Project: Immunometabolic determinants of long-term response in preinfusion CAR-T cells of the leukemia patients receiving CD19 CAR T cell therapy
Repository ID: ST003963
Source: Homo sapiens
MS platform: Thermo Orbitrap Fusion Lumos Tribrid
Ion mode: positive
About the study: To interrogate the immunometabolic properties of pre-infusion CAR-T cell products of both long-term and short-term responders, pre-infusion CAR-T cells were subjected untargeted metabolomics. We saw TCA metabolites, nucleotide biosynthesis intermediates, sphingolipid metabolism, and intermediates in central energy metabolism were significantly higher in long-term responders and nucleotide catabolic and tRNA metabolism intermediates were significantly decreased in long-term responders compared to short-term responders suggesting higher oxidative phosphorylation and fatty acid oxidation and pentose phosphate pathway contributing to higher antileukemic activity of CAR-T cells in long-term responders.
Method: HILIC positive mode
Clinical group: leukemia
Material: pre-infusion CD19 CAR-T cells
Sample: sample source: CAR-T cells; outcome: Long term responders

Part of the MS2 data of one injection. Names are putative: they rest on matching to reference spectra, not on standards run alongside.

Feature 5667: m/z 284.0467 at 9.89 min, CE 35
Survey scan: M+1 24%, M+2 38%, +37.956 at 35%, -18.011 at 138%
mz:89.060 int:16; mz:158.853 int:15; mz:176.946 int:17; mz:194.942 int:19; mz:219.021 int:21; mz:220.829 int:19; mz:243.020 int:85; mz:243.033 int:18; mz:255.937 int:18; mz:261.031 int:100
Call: Not annotated.

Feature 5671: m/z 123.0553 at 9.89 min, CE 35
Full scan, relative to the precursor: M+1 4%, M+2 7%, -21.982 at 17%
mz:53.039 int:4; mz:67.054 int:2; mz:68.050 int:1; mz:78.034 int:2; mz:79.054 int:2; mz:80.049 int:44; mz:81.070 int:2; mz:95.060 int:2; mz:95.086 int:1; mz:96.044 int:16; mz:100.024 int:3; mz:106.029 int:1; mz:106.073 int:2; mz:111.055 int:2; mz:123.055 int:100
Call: [M+H]+, C6H6N2O, c1ccc(C(N)=O)cn1, Nicotinamide [level 2] Alternative with the same formula: Isonicotinamide (NC(=O)c1ccncc1).
Annotated peaks: 53.039 = C4H5+ | 68.050 = C4H6N+ | 78.034 = C5H4N+ | 80.049 = C5H6N+ | 96.044 = C5H6NO+ | 106.029 = C6H4NO+ | 123.055 = C6H7N2O+ (precursor)

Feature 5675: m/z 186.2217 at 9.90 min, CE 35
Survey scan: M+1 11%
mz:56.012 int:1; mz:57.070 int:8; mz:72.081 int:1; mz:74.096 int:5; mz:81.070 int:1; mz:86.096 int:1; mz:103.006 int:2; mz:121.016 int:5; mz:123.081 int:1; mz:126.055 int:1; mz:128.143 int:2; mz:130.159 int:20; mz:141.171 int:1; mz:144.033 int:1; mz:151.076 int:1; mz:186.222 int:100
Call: Composition C12H28N+; not identified further. Class: Organonitrogen compounds.
Annotated peaks: 57.070 = C4H9+ | 74.096 = C4H12N+ | 86.096 = C5H12N+ | 128.143 = C8H18N+ | 130.159 = C8H20N+ | 186.222 = C12H28N+ (precursor)
